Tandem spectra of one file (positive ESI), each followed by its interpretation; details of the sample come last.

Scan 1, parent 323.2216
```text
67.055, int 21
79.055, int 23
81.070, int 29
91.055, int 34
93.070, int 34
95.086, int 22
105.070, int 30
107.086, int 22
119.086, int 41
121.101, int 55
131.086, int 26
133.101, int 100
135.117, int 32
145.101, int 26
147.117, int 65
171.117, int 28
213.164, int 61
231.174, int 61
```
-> Composition C19H31O4+; not identified further. Estimated probability 1.00. Observed at 8.7 min.
Peak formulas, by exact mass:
- m/z 231.174 C16H23O+ (C3H8O3 lost)
- m/z 213.164 C16H21+
- m/z 171.117 C13H15+
- m/z 147.117 C11H15+
- m/z 145.101 C11H13+
- m/z 135.117 C10H15+
- m/z 133.101 C10H13+
- m/z 131.086 C10H11+
- m/z 121.101 C9H13+
- m/z 119.086 C9H11+
- m/z 107.086 C8H11+
- m/z 105.070 C8H9+
- m/z 95.086 C7H11+
- m/z 93.070 C7H9+
- m/z 91.055 C7H7+
- m/z 81.070 C6H9+
- m/z 79.055 C6H7+
- m/z 67.055 C5H7+

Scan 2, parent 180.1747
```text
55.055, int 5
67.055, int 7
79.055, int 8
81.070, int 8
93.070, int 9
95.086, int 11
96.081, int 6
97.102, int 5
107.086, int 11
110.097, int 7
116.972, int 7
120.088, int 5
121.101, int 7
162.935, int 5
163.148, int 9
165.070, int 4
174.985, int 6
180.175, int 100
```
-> Composition C12H22N+; not identified further. Possibly formed in the source. Estimated probability 1.00. Observed at 8.5 min.
Peak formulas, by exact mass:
- m/z 180.175 precursor
- m/z 163.148 C12H19+ (NH3 lost)
- m/z 121.101 C9H13+ (C3H9N lost)
- m/z 110.097 C7H12N+ (C5H10 lost)
- m/z 107.086 C8H11+ (C4H11N lost)
- m/z 97.102 C7H13+ (C5H9N lost)
- m/z 96.081 C6H10N+ (C6H12 lost)
- m/z 95.086 C7H11+ (C5H11N lost)
- m/z 93.070 C7H9+ (C5H13N lost)
- m/z 81.070 C6H9+ (C6H13N lost)
- m/z 79.055 C6H7+
- m/z 67.055 C5H7+
- m/z 55.055 C4H7+

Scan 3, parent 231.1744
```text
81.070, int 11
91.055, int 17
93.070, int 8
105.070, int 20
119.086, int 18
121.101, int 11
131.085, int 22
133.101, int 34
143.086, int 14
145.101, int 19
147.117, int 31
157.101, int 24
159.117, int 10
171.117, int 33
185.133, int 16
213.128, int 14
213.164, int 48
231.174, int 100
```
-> Composition C16H23O+; not identified further. Estimated probability 1.00. Observed at 8.7 min.
Peak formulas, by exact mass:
- m/z 231.174 precursor
- m/z 213.164 C16H21+ (H2O lost)
- m/z 185.133 C14H17+ (C2H6O lost)
- m/z 171.117 C13H15+ (C3H8O lost)
- m/z 159.117 C12H15+ (C4H8O lost)
- m/z 157.101 C12H13+ (C4H10O lost)
- m/z 147.117 C11H15+ (C5H8O lost)
- m/z 145.101 C11H13+ (C5H10O lost)
- m/z 143.086 C11H11+ (C5H12O lost)
- m/z 133.101 C10H13+ (C6H10O lost)
- m/z 131.085 C10H11+
- m/z 121.101 C9H13+
- m/z 119.086 C9H11+
- m/z 105.070 C8H9+
- m/z 93.070 C7H9+
- m/z 91.055 C7H7+
- m/z 81.070 C6H9+

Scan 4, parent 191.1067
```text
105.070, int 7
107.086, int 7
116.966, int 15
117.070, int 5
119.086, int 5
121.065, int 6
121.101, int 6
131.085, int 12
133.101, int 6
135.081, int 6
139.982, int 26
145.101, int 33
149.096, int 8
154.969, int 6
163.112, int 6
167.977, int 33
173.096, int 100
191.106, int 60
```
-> Composition C12H15O2+; not identified further. Estimated probability 1.00. Observed at 8.6 min.
Chance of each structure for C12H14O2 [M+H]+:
- Ligustilide, CCCC=C1OC(=O)C2=C1CCC=C2 0.14
- not listed 0.86
Peak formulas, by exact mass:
- m/z 191.106 precursor
- m/z 173.096 C12H13O+ (H2O lost)
- m/z 163.112 C11H15O+ (CO lost)
- m/z 149.096 C10H13O+ (C2H2O lost)
- m/z 145.101 C11H13+ (CH2O2 lost)
- m/z 135.081 C9H11O+ (C3H4O lost)
- m/z 133.101 C10H13+ (C2H2O2 lost)
- m/z 131.085 C10H11+ (C2H4O2 lost)
- m/z 121.101 C9H13+ (C3H2O2 lost)
- m/z 121.065 C8H9O+ (C4H6O lost)
- m/z 119.086 C9H11+ (C3H4O2 lost)
- m/z 117.070 C9H9+ (C3H6O2 lost)
- m/z 107.086 C8H11+ (C4H4O2 lost)
- m/z 105.070 C8H9+ (C4H6O2 lost)

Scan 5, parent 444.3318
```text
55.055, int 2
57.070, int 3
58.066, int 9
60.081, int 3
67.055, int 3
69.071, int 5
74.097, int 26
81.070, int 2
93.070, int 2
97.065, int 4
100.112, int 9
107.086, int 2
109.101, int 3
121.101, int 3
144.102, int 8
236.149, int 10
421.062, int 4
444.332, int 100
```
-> lyso-DGTS or lyso-DGTA betaine lipid; LDGTS 14:1; C24H45NO6; [M+H]+. Observed at 8.3 min.
Peak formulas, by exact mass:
- m/z 444.332 precursor
- m/z 236.149 C10H22NO5+
- m/z 144.102 C7H14NO2+
- m/z 121.101 C9H13+
- m/z 109.101 C8H13+
- m/z 107.086 C8H11+
- m/z 100.112 C6H14N+
- m/z 97.065 C6H9O+
- m/z 93.070 C7H9+
- m/z 81.070 C6H9+
- m/z 74.097 C4H12N+
- m/z 69.071 C5H9+
- m/z 67.055 C5H7+
- m/z 58.066 C3H8N+
- m/z 57.070 C4H9+
- m/z 55.055 C4H7+

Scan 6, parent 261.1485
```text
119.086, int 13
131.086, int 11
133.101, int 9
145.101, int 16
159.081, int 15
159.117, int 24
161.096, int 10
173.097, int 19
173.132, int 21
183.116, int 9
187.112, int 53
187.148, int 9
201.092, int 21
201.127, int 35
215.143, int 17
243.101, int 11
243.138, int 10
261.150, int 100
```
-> Composition C16H21O3+; not identified further. Estimated probability 1.00. Observed at 7.9 min.
Peak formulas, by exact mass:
- m/z 261.150 precursor
- m/z 243.138 C16H19O2+ (H2O lost)
- m/z 215.143 C15H19O+ (CH2O2 lost)
- m/z 201.127 C14H17O+ (C2H4O2 lost)
- m/z 201.092 C13H13O2+ (C3H8O lost)
- m/z 187.148 C14H19+ (C2H2O3 lost)
- m/z 187.112 C13H15O+ (C3H6O2 lost)
- m/z 183.116 C14H15+ (C2H6O3 lost)
- m/z 173.132 C13H17+ (C3H4O3 lost)
- m/z 173.097 C12H13O+ (C4H8O2 lost)
- m/z 161.096 C11H13O+
- m/z 159.117 C12H15+
- m/z 159.081 C11H11O+
- m/z 145.101 C11H13+
- m/z 133.101 C10H13+
- m/z 131.086 C10H11+
- m/z 119.086 C9H11+

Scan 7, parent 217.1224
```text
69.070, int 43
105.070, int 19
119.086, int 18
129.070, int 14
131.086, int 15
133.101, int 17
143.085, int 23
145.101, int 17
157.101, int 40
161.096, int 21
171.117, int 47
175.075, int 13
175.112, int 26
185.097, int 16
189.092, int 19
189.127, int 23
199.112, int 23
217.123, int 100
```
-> Composition C14H17O2+; not identified further. Estimated probability 1.00. Observed at 8.3 min.
Peak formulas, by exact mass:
- m/z 217.123 precursor
- m/z 199.112 C14H15O+ (H2O lost)
- m/z 189.127 C13H17O+ (CO lost)
- m/z 189.092 C12H13O2+ (C2H4 lost)
- m/z 185.097 C13H13O+ (CH4O lost)
- m/z 175.112 C12H15O+ (C2H2O lost)
- m/z 175.075 C11H11O2+ (C3H6 lost)
- m/z 171.117 C13H15+ (CH2O2 lost)
- m/z 161.096 C11H13O+ (C3H4O lost)
- m/z 157.101 C12H13+ (C2H4O2 lost)
- m/z 145.101 C11H13+ (C3H4O2 lost)
- m/z 143.085 C11H11+ (C3H6O2 lost)
- m/z 133.101 C10H13+ (C4H4O2 lost)
- m/z 131.086 C10H11+ (C4H6O2 lost)
- m/z 129.070 C10H9+ (C4H8O2 lost)
- m/z 119.086 C9H11+ (C5H6O2 lost)
- m/z 105.070 C8H9+
- m/z 69.070 C5H9+

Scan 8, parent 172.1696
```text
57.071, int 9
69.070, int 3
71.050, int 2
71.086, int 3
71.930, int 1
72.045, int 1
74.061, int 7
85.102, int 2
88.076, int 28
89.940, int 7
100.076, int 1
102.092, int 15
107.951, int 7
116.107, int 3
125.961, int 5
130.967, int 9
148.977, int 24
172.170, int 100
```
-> Likely formula C10H21NO ([M+H]+, ion C10H22NO+). Estimated probability 0.99. Observed at 8.3 min.
Chance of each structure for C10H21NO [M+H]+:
- Decanamide, CCCCCCCCCC(N)=O 0.42
- not listed 0.58
Peak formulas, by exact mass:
- m/z 172.170 precursor
- m/z 116.107 C6H14NO+ (C4H8 lost)
- m/z 102.092 C5H12NO+ (C5H10 lost)
- m/z 88.076 C4H10NO+ (C6H12 lost)
- m/z 85.102 C6H13+ (C4H9NO lost)
- m/z 74.061 C3H8NO+ (C7H14 lost)
- m/z 72.045 C3H6NO+
- m/z 71.086 C5H11+
- m/z 71.050 C4H7O+
- m/z 69.070 C5H9+
- m/z 57.071 C4H9+

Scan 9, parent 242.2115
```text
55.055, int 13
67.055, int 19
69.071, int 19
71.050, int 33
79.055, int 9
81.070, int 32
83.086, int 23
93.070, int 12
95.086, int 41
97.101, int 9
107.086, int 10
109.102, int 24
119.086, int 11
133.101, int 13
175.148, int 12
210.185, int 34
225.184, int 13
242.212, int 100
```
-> Composition C14H28NO2+; not identified further. Estimated probability 1.00. Observed at 8.7 min.
Peak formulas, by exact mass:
- m/z 242.212 precursor
- m/z 210.185 C13H24NO+ (CH4O lost)
- m/z 175.148 C13H19+ (CH9NO2 lost)
- m/z 133.101 C10H13+
- m/z 119.086 C9H11+
- m/z 109.102 C8H13+
- m/z 107.086 C8H11+
- m/z 97.101 C7H13+
- m/z 95.086 C7H11+
- m/z 93.070 C7H9+
- m/z 83.086 C6H11+
- m/z 81.070 C6H9+
- m/z 79.055 C6H7+
- m/z 71.050 C4H7O+
- m/z 69.071 C5H9+
- m/z 67.055 C5H7+
- m/z 55.055 C4H7+

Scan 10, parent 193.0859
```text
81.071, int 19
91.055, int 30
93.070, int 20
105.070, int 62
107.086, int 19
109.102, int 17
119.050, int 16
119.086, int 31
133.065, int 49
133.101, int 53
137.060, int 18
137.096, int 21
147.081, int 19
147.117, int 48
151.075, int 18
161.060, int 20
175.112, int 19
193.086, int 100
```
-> Composition C11H13O3+; not identified further. Estimated probability 0.99. Observed at 8.4 min.
Peak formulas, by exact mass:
- m/z 193.086 precursor
- m/z 161.060 C10H9O2+ (CH4O lost)
- m/z 151.075 C9H11O2+ (C2H2O lost)
- m/z 147.081 C10H11O+ (CH2O2 lost)
- m/z 137.096 C9H13O+ (C2O2 lost)
- m/z 137.060 C8H9O2+ (C3H4O lost)
- m/z 133.065 C9H9O+ (C2H4O2 lost)
- m/z 119.086 C9H11+ (C2H2O3 lost)
- m/z 119.050 C8H7O+ (C3H6O2 lost)
- m/z 109.102 C8H13+ (C3O3 lost)
- m/z 107.086 C8H11+ (C3H2O3 lost)
- m/z 105.070 C8H9+ (C3H4O3 lost)
- m/z 93.070 C7H9+
- m/z 91.055 C7H7+
- m/z 81.071 C6H9+

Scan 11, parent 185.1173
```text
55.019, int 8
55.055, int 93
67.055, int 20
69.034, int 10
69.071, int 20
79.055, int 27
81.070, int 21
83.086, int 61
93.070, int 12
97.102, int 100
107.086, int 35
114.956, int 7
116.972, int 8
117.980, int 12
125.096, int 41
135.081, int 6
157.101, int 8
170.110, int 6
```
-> Composition C10H17O3+; not identified further. Estimated probability 1.00. Observed at 8.5 min.
Chance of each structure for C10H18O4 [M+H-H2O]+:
- COC(=O)CCCCCCCC(=O)O 0.22
- Sebacic acid, O=C(O)CCCCCCCCC(=O)O 0.04
- not listed 0.74
Peak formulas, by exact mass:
- m/z 135.081 C9H11O+ (CH6O2 lost)
- m/z 125.096 C8H13O+ (C2H4O2 lost)
- m/z 107.086 C8H11+ (C2H6O3 lost)
- m/z 97.102 C7H13+ (C3H4O3 lost)
- m/z 93.070 C7H9+ (C3H8O3 lost)
- m/z 83.086 C6H11+
- m/z 81.070 C6H9+
- m/z 79.055 C6H7+
- m/z 69.071 C5H9+
- m/z 69.034 C4H5O+
- m/z 67.055 C5H7+
- m/z 55.055 C4H7+
- m/z 55.019 C3H3O+

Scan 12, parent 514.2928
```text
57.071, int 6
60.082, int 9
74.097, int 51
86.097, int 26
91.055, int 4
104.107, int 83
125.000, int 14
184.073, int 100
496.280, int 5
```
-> Lipid: LPC 18:5 (C26H44NO7P, [M+H]+). Observed at 8.8 min.
Peak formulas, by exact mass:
- m/z 184.073 C5H15NO4P+
- m/z 125.000 C2H6O4P+
- m/z 104.107 C5H14NO+
- m/z 86.097 C5H12N+
- m/z 74.097 C4H12N+
- m/z 60.082 C3H10N+
- m/z 57.071 C4H9+

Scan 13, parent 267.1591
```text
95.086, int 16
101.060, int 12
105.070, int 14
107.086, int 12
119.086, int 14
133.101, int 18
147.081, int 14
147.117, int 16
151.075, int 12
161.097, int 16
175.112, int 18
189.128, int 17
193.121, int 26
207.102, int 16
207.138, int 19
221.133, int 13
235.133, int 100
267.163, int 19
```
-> Composition C15H23O4+; not identified further. Estimated probability 1.00. Observed at 8.4 min.
Peak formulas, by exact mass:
- m/z 267.163 precursor
- m/z 235.133 C14H19O3+ (CH4O lost)
- m/z 207.138 C13H19O2+ (C2H4O2 lost)
- m/z 207.102 C12H15O3+ (C3H8O lost)
- m/z 189.128 C13H17O+ (C2H6O3 lost)
- m/z 175.112 C12H15O+ (C3H8O3 lost)
- m/z 161.097 C11H13O+
- m/z 151.075 C9H11O2+
- m/z 147.117 C11H15+
- m/z 147.081 C10H11O+
- m/z 133.101 C10H13+
- m/z 119.086 C9H11+
- m/z 107.086 C8H11+
- m/z 105.070 C8H9+
- m/z 101.060 C5H9O2+
- m/z 95.086 C7H11+

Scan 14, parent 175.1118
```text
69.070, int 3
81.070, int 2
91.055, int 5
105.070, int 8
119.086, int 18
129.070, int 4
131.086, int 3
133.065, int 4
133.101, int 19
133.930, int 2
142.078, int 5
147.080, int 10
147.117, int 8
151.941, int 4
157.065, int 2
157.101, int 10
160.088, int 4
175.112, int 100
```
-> Composition C12H15O+; not identified further. Estimated probability 1.00. Observed at 8.1 min.
Peak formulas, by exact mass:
- m/z 175.112 precursor
- m/z 160.088 C11H12O+•
- m/z 157.101 C12H13+ (H2O lost)
- m/z 147.117 C11H15+ (CO lost)
- m/z 147.080 C10H11O+ (C2H4 lost)
- m/z 142.078 C11H10+•
- m/z 133.101 C10H13+ (C2H2O lost)
- m/z 133.065 C9H9O+ (C3H6 lost)
- m/z 131.086 C10H11+ (C2H4O lost)
- m/z 129.070 C10H9+ (C2H6O lost)
- m/z 119.086 C9H11+ (C3H4O lost)
- m/z 105.070 C8H9+ (C4H6O lost)
- m/z 91.055 C7H7+ (C5H8O lost)
- m/z 81.070 C6H9+ (C6H6O lost)
- m/z 69.070 C5H9+

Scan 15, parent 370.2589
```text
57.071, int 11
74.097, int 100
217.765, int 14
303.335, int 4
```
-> Composition C20H36NO5+; not identified further. Estimated probability 0.95. Observed at 8.5 min.
Peak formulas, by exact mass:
- m/z 74.097 C4H12N+
- m/z 57.071 C4H9+

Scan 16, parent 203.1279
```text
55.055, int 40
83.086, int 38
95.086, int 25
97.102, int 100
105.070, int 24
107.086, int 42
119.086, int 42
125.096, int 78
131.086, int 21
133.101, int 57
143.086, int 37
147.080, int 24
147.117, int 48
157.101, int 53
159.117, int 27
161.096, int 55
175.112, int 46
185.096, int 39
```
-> Likely formula C10H18O4 ([M+H]+, ion C10H19O4+). Estimated probability 0.95. Observed at 8.6 min.
Chance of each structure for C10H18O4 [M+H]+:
- COC(=O)CCCCCCCC(=O)O 0.15
- Sebacic acid, O=C(O)CCCCCCCCC(=O)O 0.15
- not listed 0.70
Peak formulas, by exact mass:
- m/z 131.086 C10H11+ (H8O4 lost)
- m/z 125.096 C8H13O+ (C2H6O3 lost)
- m/z 119.086 C9H11+ (CH8O4 lost)
- m/z 107.086 C8H11+ (C2H8O4 lost)
- m/z 105.070 C8H9+ (C2H10O4 lost)
- m/z 97.102 C7H13+
- m/z 95.086 C7H11+
- m/z 83.086 C6H11+
- m/z 55.055 C4H7+

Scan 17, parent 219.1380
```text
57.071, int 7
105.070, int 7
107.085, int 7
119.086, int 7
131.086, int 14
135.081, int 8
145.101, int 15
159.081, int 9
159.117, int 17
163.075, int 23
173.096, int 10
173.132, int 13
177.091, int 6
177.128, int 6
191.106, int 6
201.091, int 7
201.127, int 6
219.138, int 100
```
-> Composition C14H19O2+; not identified further. Estimated probability 1.00. Observed at 8.1 min.
Peak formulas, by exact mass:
- m/z 219.138 precursor
- m/z 201.127 C14H17O+ (H2O lost)
- m/z 191.106 C12H15O2+ (C2H4 lost)
- m/z 177.128 C12H17O+ (C2H2O lost)
- m/z 177.091 C11H13O2+ (C3H6 lost)
- m/z 173.132 C13H17+ (CH2O2 lost)
- m/z 173.096 C12H13O+ (C2H6O lost)
- m/z 163.075 C10H11O2+ (C4H8 lost)
- m/z 159.117 C12H15+ (C2H4O2 lost)
- m/z 159.081 C11H11O+ (C3H8O lost)
- m/z 145.101 C11H13+ (C3H6O2 lost)
- m/z 135.081 C9H11O+ (C5H8O lost)
- m/z 131.086 C10H11+ (C4H8O2 lost)
- m/z 119.086 C9H11+
- m/z 107.085 C8H11+
- m/z 105.070 C8H9+
- m/z 57.071 C4H9+

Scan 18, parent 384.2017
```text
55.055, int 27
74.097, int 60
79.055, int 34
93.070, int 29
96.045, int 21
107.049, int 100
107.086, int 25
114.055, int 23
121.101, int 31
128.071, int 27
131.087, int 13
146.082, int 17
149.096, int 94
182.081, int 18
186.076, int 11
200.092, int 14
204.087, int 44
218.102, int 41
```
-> Composition C19H30NO7+; not identified further. Estimated probability 0.97. Observed at 8.6 min.
Peak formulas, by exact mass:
- m/z 218.102 C9H16NO5+
- m/z 204.087 C8H14NO5+
- m/z 200.092 C9H14NO4+
- m/z 186.076 C8H12NO4+
- m/z 182.081 C9H12NO3+
- m/z 149.096 C10H13O+
- m/z 146.082 C6H12NO3+
- m/z 131.087 C10H11+
- m/z 128.071 C6H10NO2+
- m/z 121.101 C9H13+
- m/z 114.055 C5H8NO2+
- m/z 107.086 C8H11+
- m/z 107.049 C7H7O+
- m/z 96.045 C5H6NO+
- m/z 93.070 C7H9+
- m/z 79.055 C6H7+
- m/z 74.097 C4H12N+
- m/z 55.055 C4H7+

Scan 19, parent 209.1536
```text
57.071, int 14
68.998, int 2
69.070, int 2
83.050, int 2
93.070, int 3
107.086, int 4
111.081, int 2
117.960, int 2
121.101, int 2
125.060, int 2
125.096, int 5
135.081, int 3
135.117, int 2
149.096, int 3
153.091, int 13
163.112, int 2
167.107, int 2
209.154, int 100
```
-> Composition C13H21O2+; not identified further. Estimated probability 1.00. Observed at 8.1 min.
Peak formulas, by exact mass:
- m/z 209.154 precursor
- m/z 167.107 C10H15O2+ (C3H6 lost)
- m/z 163.112 C11H15O+ (C2H6O lost)
- m/z 153.091 C9H13O2+ (C4H8 lost)
- m/z 149.096 C10H13O+ (C3H8O lost)
- m/z 135.117 C10H15+ (C3H6O2 lost)
- m/z 135.081 C9H11O+ (C4H10O lost)
- m/z 125.096 C8H13O+ (C5H8O lost)
- m/z 125.060 C7H9O2+ (C6H12 lost)
- m/z 121.101 C9H13+ (C4H8O2 lost)
- m/z 111.081 C7H11O+ (C6H10O lost)
- m/z 107.086 C8H11+
- m/z 93.070 C7H9+
- m/z 83.050 C5H7O+
- m/z 69.070 C5H9+
- m/z 68.998 C3HO2+
- m/z 57.071 C4H9+

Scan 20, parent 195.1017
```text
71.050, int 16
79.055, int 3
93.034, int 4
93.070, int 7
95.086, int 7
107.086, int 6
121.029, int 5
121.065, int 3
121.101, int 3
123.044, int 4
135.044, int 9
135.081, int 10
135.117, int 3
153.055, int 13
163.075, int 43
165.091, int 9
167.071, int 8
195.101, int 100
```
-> Composition C11H15O3+; not identified further. Estimated probability 1.00. Observed at 8.6 min.
Peak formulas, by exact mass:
- m/z 195.101 precursor
- m/z 167.071 C9H11O3+ (C2H4 lost)
- m/z 165.091 C10H13O2+ (CH2O lost)
- m/z 163.075 C10H11O2+ (CH4O lost)
- m/z 153.055 C8H9O3+ (C3H6 lost)
- m/z 135.081 C9H11O+ (C2H4O2 lost)
- m/z 135.044 C8H7O2+ (C3H8O lost)
- m/z 123.044 C7H7O2+ (C4H8O lost)
- m/z 121.101 C9H13+ (C2H2O3 lost)
- m/z 121.065 C8H9O+ (C3H6O2 lost)
- m/z 121.029 C7H5O2+ (C4H10O lost)
- m/z 107.086 C8H11+ (C3H4O3 lost)
- m/z 95.086 C7H11+
- m/z 93.070 C7H9+
- m/z 93.034 C6H5O+
- m/z 79.055 C6H7+
- m/z 71.050 C4H7O+

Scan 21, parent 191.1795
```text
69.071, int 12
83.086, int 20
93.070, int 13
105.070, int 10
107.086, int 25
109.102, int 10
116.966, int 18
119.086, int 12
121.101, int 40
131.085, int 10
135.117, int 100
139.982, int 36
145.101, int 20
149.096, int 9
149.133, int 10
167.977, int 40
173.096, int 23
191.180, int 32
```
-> Composition C14H23+; not identified further. Estimated probability 0.98. Observed at 8.7 min.
Peak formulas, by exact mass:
- m/z 191.180 precursor
- m/z 149.133 C11H17+ (C3H6 lost)
- m/z 135.117 C10H15+ (C4H8 lost)
- m/z 121.101 C9H13+ (C5H10 lost)
- m/z 119.086 C9H11+ (C5H12 lost)
- m/z 109.102 C8H13+ (C6H10 lost)
- m/z 107.086 C8H11+ (C6H12 lost)
- m/z 105.070 C8H9+ (C6H14 lost)
- m/z 93.070 C7H9+ (C7H14 lost)
- m/z 83.086 C6H11+
- m/z 69.071 C5H9+

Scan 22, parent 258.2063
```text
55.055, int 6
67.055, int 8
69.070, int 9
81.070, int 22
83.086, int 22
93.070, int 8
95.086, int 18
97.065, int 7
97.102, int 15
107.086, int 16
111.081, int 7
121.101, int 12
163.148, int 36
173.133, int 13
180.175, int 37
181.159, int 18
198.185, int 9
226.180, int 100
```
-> Likely formula C14H27NO3 ([M+H]+, ion C14H28NO3+). Class: Fatty Acyls. Estimated probability 0.99. Observed at 8.5 min.
Chance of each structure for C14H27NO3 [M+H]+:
- COC(=O)CCCCCCCCCCCC(N)=O (in silico) 0.09
- 14-amino-14-oxotetradecanoic acid, NC(=O)CCCCCCCCCCCCC(=O)O (in silico) 0.03
- not listed 0.88
Peak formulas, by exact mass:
- m/z 226.180 C13H24NO2+ (CH4O lost)
- m/z 198.185 C12H24NO+ (C2H4O2 lost)
- m/z 181.159 C12H21O+ (C2H7NO2 lost)
- m/z 180.175 C12H22N+ (C2H6O3 lost)
- m/z 173.133 C13H17+ (CH11NO3 lost)
- m/z 163.148 C12H19+ (C2H9NO3 lost)
- m/z 121.101 C9H13+
- m/z 111.081 C7H11O+
- m/z 107.086 C8H11+
- m/z 97.102 C7H13+
- m/z 97.065 C6H9O+
- m/z 95.086 C7H11+
- m/z 93.070 C7H9+
- m/z 83.086 C6H11+
- m/z 81.070 C6H9+
- m/z 69.070 C5H9+
- m/z 67.055 C5H7+
- m/z 55.055 C4H7+

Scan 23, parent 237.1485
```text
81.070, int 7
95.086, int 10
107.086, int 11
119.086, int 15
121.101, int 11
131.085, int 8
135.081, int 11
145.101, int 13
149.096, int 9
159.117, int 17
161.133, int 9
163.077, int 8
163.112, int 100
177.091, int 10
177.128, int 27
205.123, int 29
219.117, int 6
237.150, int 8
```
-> Composition C14H21O3+; not identified further. Estimated probability 1.00. Observed at 8.1 min.
Peak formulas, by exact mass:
- m/z 237.150 precursor
- m/z 205.123 C13H17O2+ (CH4O lost)
- m/z 177.128 C12H17O+ (C2H4O2 lost)
- m/z 177.091 C11H13O2+ (C3H8O lost)
- m/z 163.112 C11H15O+ (C3H6O2 lost)
- m/z 161.133 C12H17+ (C2H4O3 lost)
- m/z 159.117 C12H15+ (C2H6O3 lost)
- m/z 149.096 C10H13O+ (C4H8O2 lost)
- m/z 145.101 C11H13+ (C3H8O3 lost)
- m/z 135.081 C9H11O+
- m/z 131.085 C10H11+
- m/z 121.101 C9H13+
- m/z 119.086 C9H11+
- m/z 107.086 C8H11+
- m/z 95.086 C7H11+
- m/z 81.070 C6H9+

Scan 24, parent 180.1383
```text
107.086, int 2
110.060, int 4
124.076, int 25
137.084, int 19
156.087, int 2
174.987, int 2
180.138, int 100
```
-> Composition C11H18NO+; not identified further. Estimated probability 1.00. Observed at 7.9 min.
Peak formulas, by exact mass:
- m/z 180.138 precursor
- m/z 137.084 C8H11NO+•
- m/z 124.076 C7H10NO+ (C4H8 lost)
- m/z 110.060 C6H8NO+ (C5H10 lost)
- m/z 107.086 C8H11+ (C3H7NO lost)

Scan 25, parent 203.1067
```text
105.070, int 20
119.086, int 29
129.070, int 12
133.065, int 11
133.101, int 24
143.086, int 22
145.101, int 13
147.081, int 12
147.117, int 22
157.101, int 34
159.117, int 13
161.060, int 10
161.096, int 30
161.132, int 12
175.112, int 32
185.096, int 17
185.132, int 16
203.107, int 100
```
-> Composition C13H15O2+; not identified further. Estimated probability 1.00. Observed at 8.4 min.
Peak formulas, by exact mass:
- m/z 203.107 precursor
- m/z 185.096 C13H13O+ (H2O lost)
- m/z 175.112 C12H15O+ (CO lost)
- m/z 161.096 C11H13O+ (C2H2O lost)
- m/z 161.060 C10H9O2+ (C3H6 lost)
- m/z 159.117 C12H15+ (CO2 lost)
- m/z 157.101 C12H13+ (CH2O2 lost)
- m/z 147.117 C11H15+ (C2O2 lost)
- m/z 147.081 C10H11O+ (C3H4O lost)
- m/z 145.101 C11H13+ (C2H2O2 lost)
- m/z 143.086 C11H11+ (C2H4O2 lost)
- m/z 133.101 C10H13+ (C3H2O2 lost)
- m/z 133.065 C9H9O+ (C4H6O lost)
- m/z 129.070 C10H9+ (C3H6O2 lost)
- m/z 119.086 C9H11+ (C4H4O2 lost)
- m/z 105.070 C8H9+ (C5H6O2 lost)

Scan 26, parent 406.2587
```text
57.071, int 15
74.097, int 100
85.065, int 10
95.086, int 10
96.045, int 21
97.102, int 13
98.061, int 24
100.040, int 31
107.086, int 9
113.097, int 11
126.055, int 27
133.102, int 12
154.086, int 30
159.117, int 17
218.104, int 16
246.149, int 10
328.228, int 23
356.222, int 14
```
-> Composition C23H36NO5+; not identified further. Estimated probability 0.98. Observed at 7.8 min.
Peak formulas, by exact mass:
- m/z 328.228 C21H30NO2+ (C2H6O3 lost)
- m/z 246.149 C15H20NO2+
- m/z 159.117 C12H15+
- m/z 154.086 C8H12NO2+
- m/z 133.102 C10H13+
- m/z 126.055 C6H8NO2+
- m/z 113.097 C7H13O+
- m/z 107.086 C8H11+
- m/z 100.040 C4H6NO2+
- m/z 98.061 C5H8NO+
- m/z 97.102 C7H13+
- m/z 96.045 C5H6NO+
- m/z 95.086 C7H11+
- m/z 85.065 C5H9O+
- m/z 74.097 C4H12N+
- m/z 57.071 C4H9+

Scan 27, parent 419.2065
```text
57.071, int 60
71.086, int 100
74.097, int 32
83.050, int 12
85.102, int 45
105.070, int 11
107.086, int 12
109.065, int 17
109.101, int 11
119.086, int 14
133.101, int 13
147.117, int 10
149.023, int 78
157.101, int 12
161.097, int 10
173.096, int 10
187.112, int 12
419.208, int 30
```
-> Composition C23H31O7+; not identified further. Estimated probability 0.91. Observed at 8.2 min.
Peak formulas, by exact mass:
- m/z 419.208 precursor
- m/z 187.112 C13H15O+
- m/z 173.096 C12H13O+
- m/z 161.097 C11H13O+
- m/z 157.101 C12H13+
- m/z 149.023 C8H5O3+
- m/z 147.117 C11H15+
- m/z 133.101 C10H13+
- m/z 119.086 C9H11+
- m/z 109.101 C8H13+
- m/z 109.065 C7H9O+
- m/z 107.086 C8H11+
- m/z 105.070 C8H9+
- m/z 85.102 C6H13+
- m/z 83.050 C5H7O+
- m/z 71.086 C5H11+
- m/z 57.071 C4H9+

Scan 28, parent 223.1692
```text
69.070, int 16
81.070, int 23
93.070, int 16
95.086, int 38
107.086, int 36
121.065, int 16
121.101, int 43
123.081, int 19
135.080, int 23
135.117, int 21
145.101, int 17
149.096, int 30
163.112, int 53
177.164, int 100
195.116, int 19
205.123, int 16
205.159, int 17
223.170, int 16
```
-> Likely formula C14H22O2 ([M+H]+, ion C14H23O2+). Estimated probability 0.92. Observed at 8.7 min.
Chance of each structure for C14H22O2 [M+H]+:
- C=C1CC2(CC(C)CCC2C(C)C)OC1=O 0.06
- Kobusone, CC1(C)CC2C(=O)CCC3OC3(C)CCC21 0.05
- CC1(C)CCCC2(C)C(=O)C(C=O)CCC12 0.05
- not listed 0.84
Peak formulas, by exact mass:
- m/z 223.170 precursor
- m/z 205.159 C14H21O+ (H2O lost)
- m/z 177.164 C13H21+ (CH2O2 lost)
- m/z 163.112 C11H15O+ (C3H8O lost)
- m/z 149.096 C10H13O+ (C4H10O lost)
- m/z 145.101 C11H13+ (C3H10O2 lost)
- m/z 135.117 C10H15+ (C4H8O2 lost)
- m/z 135.080 C9H11O+ (C5H12O lost)
- m/z 123.081 C8H11O+
- m/z 121.101 C9H13+
- m/z 121.065 C8H9O+
- m/z 107.086 C8H11+
- m/z 95.086 C7H11+
- m/z 93.070 C7H9+
- m/z 81.070 C6H9+
- m/z 69.070 C5H9+

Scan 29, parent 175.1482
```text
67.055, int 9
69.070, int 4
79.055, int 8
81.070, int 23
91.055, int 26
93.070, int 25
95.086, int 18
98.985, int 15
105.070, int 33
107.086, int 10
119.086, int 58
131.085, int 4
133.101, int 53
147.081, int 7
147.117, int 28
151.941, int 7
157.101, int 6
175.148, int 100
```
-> Composition C13H19+; not identified further. Possibly formed in the source. Estimated probability 1.00. Observed at 8.7 min.
Peak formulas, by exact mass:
- m/z 175.148 precursor
- m/z 147.117 C11H15+ (C2H4 lost)
- m/z 133.101 C10H13+ (C3H6 lost)
- m/z 131.085 C10H11+ (C3H8 lost)
- m/z 119.086 C9H11+ (C4H8 lost)
- m/z 107.086 C8H11+ (C5H8 lost)
- m/z 105.070 C8H9+ (C5H10 lost)
- m/z 95.086 C7H11+ (C6H8 lost)
- m/z 93.070 C7H9+ (C6H10 lost)
- m/z 91.055 C7H7+ (C6H12 lost)
- m/z 81.070 C6H9+ (C7H10 lost)
- m/z 79.055 C6H7+ (C7H12 lost)
- m/z 69.070 C5H9+
- m/z 67.055 C5H7+

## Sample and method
Source given for the study: environmental samples
Instrument: Q Exactive HF
Preparation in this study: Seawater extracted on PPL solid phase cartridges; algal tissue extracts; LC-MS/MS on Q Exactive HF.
This injection: water position: Mid_water; setting: kelp forest site 2; extract: PPL solid phase extraction; material: seawater dissolved organic matter
Study: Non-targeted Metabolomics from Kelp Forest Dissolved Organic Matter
Tags: Dissolved Organic Matter, DOM, Metabolomics, Kelp, Algae
